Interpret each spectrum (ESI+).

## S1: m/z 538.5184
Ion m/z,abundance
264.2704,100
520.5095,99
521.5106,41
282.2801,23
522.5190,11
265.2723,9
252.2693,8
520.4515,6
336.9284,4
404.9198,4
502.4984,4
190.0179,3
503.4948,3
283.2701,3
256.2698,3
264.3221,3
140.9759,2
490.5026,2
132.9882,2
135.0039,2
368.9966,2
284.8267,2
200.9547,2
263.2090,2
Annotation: Head-group and chain ions give ceramide: Cer 18:1;O2/16:0, C34H67NO3, [M+H]+. Double-bond positions are not determined. It comes off at 9.8 min.
Peak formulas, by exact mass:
520.5095: C34H66NO2+ loss of H2O
282.2801: C18H36NO+
264.2704: C18H34N+
252.2693: C17H34N+

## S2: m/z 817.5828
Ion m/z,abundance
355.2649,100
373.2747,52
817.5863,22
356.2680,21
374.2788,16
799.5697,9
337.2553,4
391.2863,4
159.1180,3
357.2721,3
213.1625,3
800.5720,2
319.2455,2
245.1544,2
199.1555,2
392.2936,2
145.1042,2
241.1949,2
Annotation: The ion is C48H81O10+. Likely class: Steroids and steroid derivatives. Estimated probability 1.00. It comes off at 4.5 min.
Peak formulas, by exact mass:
817.5863: C48H81O10+ precursor
799.5697: C48H79O9+ loss of H2O
373.2747: C24H37O3+
355.2649: C24H35O2+
Structure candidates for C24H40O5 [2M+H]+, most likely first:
cholic acid, CC(CCC(=O)O)C1CCC2C3C(O)CC4CC(O)CCC4(C)C3CC(O)C12C (0.30)
something else (0.70)

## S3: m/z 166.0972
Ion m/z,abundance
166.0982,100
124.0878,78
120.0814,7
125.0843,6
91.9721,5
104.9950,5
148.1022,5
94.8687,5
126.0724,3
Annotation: Ion C8H12N3O+, likely [M+H]+ of C8H11N3O; structure open. Estimated probability 0.95. It comes off at 9.5 min.
Peak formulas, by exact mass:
166.0982: C8H12N3O+ precursor
124.0878: C6H10N3+ loss of C2H2O

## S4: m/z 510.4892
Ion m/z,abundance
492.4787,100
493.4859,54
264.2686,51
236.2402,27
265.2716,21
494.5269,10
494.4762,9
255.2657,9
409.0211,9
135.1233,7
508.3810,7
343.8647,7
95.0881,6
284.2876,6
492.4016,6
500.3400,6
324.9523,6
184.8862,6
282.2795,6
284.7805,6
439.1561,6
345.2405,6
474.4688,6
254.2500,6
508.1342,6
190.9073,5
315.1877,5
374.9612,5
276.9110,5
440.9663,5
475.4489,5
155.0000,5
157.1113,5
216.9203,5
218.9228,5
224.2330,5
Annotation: Lipid: Cer 18:1;O2/14:0 (C32H63NO3, [M+H]+). Double-bond positions are not determined. It comes off at 9.2 min.
Peak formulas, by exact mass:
492.4787: C32H62NO2+ loss of H2O
475.4489: C32H59O2+ loss of H2O + NH3
474.4688: C32H60NO+ loss of 2 H2O
282.2795: C18H36NO+
264.2686: C18H34N+
254.2500: C16H32NO+

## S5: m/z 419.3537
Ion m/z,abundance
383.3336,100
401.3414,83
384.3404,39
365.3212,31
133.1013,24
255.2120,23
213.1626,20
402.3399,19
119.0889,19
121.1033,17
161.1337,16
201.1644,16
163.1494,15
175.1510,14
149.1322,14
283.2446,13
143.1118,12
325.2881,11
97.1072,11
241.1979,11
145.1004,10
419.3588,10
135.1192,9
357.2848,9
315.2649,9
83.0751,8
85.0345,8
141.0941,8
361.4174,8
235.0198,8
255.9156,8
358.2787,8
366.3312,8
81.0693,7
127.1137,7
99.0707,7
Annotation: The ion is C27H47O3+. Likely class: Steroids and steroid derivatives. Estimated probability 0.99. It comes off at 5.2 min.
Peak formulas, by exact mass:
401.3414: C27H45O2+ loss of H2O
383.3336: C27H43O+ loss of 2 H2O
365.3212: C27H41+ loss of 3 H2O
325.2881: C24H37+ loss of C3H10O3
213.1626: C16H21+
201.1644: C15H21+
163.1494: C12H19+
161.1337: C12H17+
149.1322: C11H17+
145.1004: C11H13+
133.1013: C10H13+
81.0693: C6H9+

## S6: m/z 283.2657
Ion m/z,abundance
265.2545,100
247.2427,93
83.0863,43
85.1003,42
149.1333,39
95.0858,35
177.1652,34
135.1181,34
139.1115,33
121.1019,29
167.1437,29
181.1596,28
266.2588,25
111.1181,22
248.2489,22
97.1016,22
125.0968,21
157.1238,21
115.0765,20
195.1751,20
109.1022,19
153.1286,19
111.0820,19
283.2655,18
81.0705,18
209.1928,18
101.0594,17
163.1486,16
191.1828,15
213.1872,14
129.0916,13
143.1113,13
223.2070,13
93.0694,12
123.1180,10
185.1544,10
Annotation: The ion is C18H35O2+. Estimated probability 1.00. It comes off at 7.6 min.
Peak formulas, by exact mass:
283.2655: C18H35O2+ precursor
265.2545: C18H33O+ loss of H2O
247.2427: C18H31+ loss of 2 H2O
223.2070: C15H27O+ loss of C3H8O
195.1751: C13H23O+ loss of C5H12O
185.1544: C11H21O2+ loss of C7H14
181.1596: C12H21O+
167.1437: C11H19O+
153.1286: C10H17O+
149.1333: C11H17+
139.1115: C9H15O+
135.1181: C10H15+
129.0916: C7H13O2+
125.0968: C8H13O+
123.1180: C9H15+
121.1019: C9H13+
115.0765: C6H11O2+
111.1181: C8H15+
109.1022: C8H13+
101.0594: C5H9O2+
97.1016: C7H13+
95.0858: C7H11+
93.0694: C7H9+
85.1003: C6H13+
83.0863: C6H11+
81.0705: C6H9+

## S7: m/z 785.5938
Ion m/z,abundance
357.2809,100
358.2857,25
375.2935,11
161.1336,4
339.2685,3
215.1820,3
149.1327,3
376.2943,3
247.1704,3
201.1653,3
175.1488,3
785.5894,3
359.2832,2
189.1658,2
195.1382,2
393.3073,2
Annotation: The ion is C48H81O8+. Likely class: Steroids and steroid derivatives. Estimated probability 1.00. It comes off at 5.2 min.
Peak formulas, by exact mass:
785.5894: C48H81O8+ precursor
357.2809: C24H37O2+
Structure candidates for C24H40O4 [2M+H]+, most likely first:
ChenoDeoxyCholic acid, CC(CCC(=O)O)C1CCC2C3C(O)CC4CC(O)CCC4(C)C3CCC12C (0.30)
Hyodeoxycholic acid, CC(CCC(=O)O)C1CCC2C3CC(O)C4CC(O)CCC4(C)C3CCC12C (0.06)
something else (0.64)

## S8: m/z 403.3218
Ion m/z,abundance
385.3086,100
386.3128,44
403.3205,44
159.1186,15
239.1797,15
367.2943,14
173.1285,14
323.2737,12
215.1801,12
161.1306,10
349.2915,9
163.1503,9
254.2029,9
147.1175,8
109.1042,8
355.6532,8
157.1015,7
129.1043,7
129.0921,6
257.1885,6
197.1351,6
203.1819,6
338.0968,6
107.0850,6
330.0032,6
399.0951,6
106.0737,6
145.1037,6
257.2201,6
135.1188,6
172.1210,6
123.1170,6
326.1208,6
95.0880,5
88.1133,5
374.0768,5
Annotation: The ion is C26H43O3+. Estimated probability 0.98. It comes off at 4.5 min.
Peak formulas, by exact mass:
403.3205: C26H43O3+ precursor
385.3086: C26H41O2+ loss of H2O
349.2915: C26H37+ loss of 3 H2O
323.2737: C24H35+ loss of C2H8O3
257.1885: C18H25O+
215.1801: C16H23+
157.1015: C12H13+
147.1175: C11H15+
129.0921: C7H13O2+
123.1170: C9H15+
107.0850: C8H11+

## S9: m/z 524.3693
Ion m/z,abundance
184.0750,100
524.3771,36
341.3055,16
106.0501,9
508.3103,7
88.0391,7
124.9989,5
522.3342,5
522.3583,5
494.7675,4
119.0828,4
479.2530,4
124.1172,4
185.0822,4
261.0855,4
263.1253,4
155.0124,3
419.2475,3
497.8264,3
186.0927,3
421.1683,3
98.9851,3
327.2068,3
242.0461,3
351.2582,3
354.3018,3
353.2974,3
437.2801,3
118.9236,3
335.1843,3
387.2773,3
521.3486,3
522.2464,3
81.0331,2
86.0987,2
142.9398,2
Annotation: The ion is C26H55NO7P+. Likely class: Glycerophospholipids. Estimated probability 0.97. It comes off at 6.8 min.
Peak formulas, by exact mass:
524.3771: C26H55NO7P+ precursor
341.3055: C21H41O3+
184.0750: C12H10NO+
124.9989: C2H6O4P+
106.0501: C3H8NO3+
88.0391: C3H6NO2+

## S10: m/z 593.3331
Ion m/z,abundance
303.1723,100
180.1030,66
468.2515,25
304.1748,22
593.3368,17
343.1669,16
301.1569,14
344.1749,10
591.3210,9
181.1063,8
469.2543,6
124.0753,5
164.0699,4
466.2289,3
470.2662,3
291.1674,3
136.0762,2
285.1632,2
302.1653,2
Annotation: Ion C33H45N4O6+, likely [M+H]+ of C33H44N4O6; structure open. Likely class: Tetrapyrroles and derivatives. Estimated probability 0.99. It comes off at 4.7 min.
Peak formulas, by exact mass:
593.3368: C33H45N4O6+ precursor
344.1749: C22H22N3O+
180.1030: C10H14NO2+
164.0699: C9H10NO2+
124.0753: C7H10NO+
Structure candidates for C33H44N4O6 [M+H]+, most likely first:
Urobilinogen, CCC1=C(C)C(Cc2[nH]c(Cc3[nH]c(CC4NC(=O)C(C)=C4CC)c(C)c3CCC(=O)O)c(CCC(=O)O)c2C)NC1=O (0.47)
CCC1=C(C)C(Cc2[nH]c(Cc3[nH]c(CC4NC(=O)C(CC)=C4C)c(C)c3CCC(=O)O)c(CCC(=O)O)c2C)NC1=O (0.14)
something else (0.39)

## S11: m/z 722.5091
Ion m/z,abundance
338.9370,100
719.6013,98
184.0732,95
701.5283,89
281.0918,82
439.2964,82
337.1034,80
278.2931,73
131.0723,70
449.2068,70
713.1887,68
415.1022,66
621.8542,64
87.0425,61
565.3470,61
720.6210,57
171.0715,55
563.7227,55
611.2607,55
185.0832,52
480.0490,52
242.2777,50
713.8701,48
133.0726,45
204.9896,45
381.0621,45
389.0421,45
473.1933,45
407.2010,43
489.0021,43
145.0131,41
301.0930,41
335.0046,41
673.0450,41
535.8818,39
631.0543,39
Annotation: The ion is best explained as C41H73NO7P+. It comes off at 6.2 min.
Peak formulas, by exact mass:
439.2964: C25H44O4P+
407.2010: C22H32O5P+
281.0918: C14H18O4P+
204.9896: C6H6O6P+
184.0732: C5H15NO4P+

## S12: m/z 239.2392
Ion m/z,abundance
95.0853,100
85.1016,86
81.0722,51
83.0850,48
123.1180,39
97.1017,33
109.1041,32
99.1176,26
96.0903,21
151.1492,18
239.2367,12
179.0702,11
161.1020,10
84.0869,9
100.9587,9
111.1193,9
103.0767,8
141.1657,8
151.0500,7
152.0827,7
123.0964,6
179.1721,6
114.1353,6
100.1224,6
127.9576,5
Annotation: The ion is C16H31O+. Likely class: Fatty Acyls. Estimated probability 1.00. It comes off at 7.5 min.
Peak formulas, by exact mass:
239.2367: C16H31O+ precursor
151.1492: C11H19+ loss of C5H12O
123.1180: C9H15+
99.1176: C7H15+
97.1017: C7H13+
95.0853: C7H11+
85.1016: C6H13+
83.0850: C6H11+

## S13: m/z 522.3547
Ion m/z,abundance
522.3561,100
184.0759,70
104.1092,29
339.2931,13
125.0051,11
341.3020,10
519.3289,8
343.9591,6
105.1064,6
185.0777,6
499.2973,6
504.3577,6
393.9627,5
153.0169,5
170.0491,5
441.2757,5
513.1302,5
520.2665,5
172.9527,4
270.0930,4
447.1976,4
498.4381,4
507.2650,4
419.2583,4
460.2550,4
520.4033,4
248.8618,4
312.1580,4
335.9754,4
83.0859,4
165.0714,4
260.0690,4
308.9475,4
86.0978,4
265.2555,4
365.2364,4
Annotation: The ion is C26H53NO7P+. Likely class: Glycerophospholipids. Estimated probability 0.99. It comes off at 6.3 min.
Peak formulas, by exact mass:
522.3561: C26H53NO7P+ precursor
441.2757: C24H42O5P+ loss of C2H11NO2
312.1580: C12H27NO6P+
184.0759: C12H10NO+
86.0978: C5H12N+
83.0859: C6H11+

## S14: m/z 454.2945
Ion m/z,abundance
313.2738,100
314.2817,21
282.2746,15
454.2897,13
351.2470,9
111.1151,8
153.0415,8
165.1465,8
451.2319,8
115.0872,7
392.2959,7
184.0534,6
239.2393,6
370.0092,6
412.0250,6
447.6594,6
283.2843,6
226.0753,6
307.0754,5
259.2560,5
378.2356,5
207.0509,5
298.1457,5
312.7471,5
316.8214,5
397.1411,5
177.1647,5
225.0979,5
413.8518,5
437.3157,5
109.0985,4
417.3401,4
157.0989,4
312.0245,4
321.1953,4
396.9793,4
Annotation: Lipid: LPE 16:0 (C21H44NO7P, [M+H]+). Branching and the place of the chain on the backbone are not determined. It comes off at 5.8 min.
Peak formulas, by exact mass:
454.2897: C21H45NO7P+ precursor
313.2738: C19H37O3+
177.1647: C13H21+

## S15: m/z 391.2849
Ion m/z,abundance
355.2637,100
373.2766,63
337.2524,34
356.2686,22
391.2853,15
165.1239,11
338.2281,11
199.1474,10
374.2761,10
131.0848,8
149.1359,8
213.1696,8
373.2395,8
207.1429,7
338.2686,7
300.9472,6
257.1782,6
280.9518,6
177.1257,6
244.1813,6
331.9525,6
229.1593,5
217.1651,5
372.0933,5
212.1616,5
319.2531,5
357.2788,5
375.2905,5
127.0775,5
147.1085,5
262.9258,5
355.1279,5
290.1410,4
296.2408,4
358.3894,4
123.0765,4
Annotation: The ion is C24H39O4+. Likely class: Steroids and steroid derivatives. Estimated probability 1.00. It comes off at 4.9 min.
Peak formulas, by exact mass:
391.2853: C24H39O4+ precursor
373.2766: C24H37O3+ loss of H2O
355.2637: C24H35O2+ loss of 2 H2O
337.2524: C24H33O+ loss of 3 H2O
229.1593: C16H21O+
199.1474: C15H19+
131.0848: C10H11+

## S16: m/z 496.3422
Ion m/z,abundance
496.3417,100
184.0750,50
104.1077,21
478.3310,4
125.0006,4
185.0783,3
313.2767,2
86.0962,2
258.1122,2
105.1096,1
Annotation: lysophosphatidylcholine; LPC 16:0; C24H50NO7P; [M+H]+. Branching and the place of the chain on the backbone are not determined. It comes off at 6.1 min.
Peak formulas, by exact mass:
496.3417: C24H51NO7P+ precursor
478.3310: C24H49NO6P+ loss of H2O
184.0750: C12H10NO+
125.0006: C2H6O4P+
104.1077: C5H14NO+

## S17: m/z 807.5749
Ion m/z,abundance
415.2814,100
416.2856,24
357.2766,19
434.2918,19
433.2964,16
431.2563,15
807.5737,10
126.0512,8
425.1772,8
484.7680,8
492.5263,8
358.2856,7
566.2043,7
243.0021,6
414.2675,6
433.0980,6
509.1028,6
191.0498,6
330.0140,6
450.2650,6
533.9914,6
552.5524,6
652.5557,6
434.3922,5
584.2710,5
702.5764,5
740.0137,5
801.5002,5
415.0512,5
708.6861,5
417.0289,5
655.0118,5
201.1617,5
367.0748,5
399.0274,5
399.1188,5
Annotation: The ion is C48H80NaO8+. Likely class: Steroids and steroid derivatives. Estimated probability 1.00. It comes off at 5.2 min.
Peak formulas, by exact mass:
807.5737: C48H80NaO8+ precursor
433.2964: C26H41O5+

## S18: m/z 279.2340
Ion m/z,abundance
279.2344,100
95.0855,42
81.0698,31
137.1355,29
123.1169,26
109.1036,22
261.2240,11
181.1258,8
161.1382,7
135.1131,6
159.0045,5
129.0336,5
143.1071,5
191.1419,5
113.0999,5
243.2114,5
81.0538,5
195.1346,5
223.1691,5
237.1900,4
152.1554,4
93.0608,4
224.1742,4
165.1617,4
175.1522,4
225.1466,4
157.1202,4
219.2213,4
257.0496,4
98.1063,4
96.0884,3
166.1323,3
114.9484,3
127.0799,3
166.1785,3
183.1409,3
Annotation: The ion is C18H31O2+. Estimated probability 0.94. It comes off at 6.8 min.
Peak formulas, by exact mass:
279.2344: C18H31O2+ precursor
243.2114: C18H27+ loss of 2 H2O
223.1691: C14H23O2+ loss of C4H8
191.1419: C13H19O+ loss of C5H12O
143.1071: C8H15O2+
123.1169: C9H15+
95.0855: C7H11+
81.0698: C6H9+

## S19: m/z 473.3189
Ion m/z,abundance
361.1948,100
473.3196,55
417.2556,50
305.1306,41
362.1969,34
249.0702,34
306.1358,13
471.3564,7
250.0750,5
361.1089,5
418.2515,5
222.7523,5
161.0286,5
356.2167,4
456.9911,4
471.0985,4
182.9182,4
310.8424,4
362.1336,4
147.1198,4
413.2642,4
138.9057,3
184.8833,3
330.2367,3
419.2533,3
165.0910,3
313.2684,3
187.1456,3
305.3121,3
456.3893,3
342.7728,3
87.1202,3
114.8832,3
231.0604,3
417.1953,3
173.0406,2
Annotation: Ion C29H46O3P+, likely [M+H]+ of C29H45O3P; structure open. Likely class: Benzene and substituted derivatives. Estimated probability 0.90. It comes off at 8.2 min.
Peak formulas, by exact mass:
473.3196: C29H46O3P+ precursor
417.2556: C25H38O3P+ loss of C4H8
361.1948: C21H30O3P+
305.1306: C17H22O3P+
Structure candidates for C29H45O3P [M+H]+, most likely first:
CC(C)(C)c1ccc(OP(C)(=O)Oc2ccc(C(C)(C)C)cc2C(C)(C)C)c(C(C)(C)C)c1 (0.25)
bis(2,4-ditert-butylphenyl) methyl phosphite, COP(Oc1ccc(C(C)(C)C)cc1C(C)(C)C)Oc1ccc(C(C)(C)C)cc1C(C)(C)C (0.14)
Cc1cc(C(C)(C)C)c(OP(O)Oc2ccc(C(C)(C)C)cc2C(C)(C)C)c(C(C)(C)C)c1 (0.11)
something else (0.50)

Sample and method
Organism or sample type: Homo sapiens
Instrument: impact
Study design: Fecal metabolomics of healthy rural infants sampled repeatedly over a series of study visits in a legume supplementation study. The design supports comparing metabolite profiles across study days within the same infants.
Extract: ethanol-water (9:1)
Clinical group: healthy
Material: feces
Time: day 12
Method: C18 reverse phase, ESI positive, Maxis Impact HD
Title: Malawi Legume Study
MassIVE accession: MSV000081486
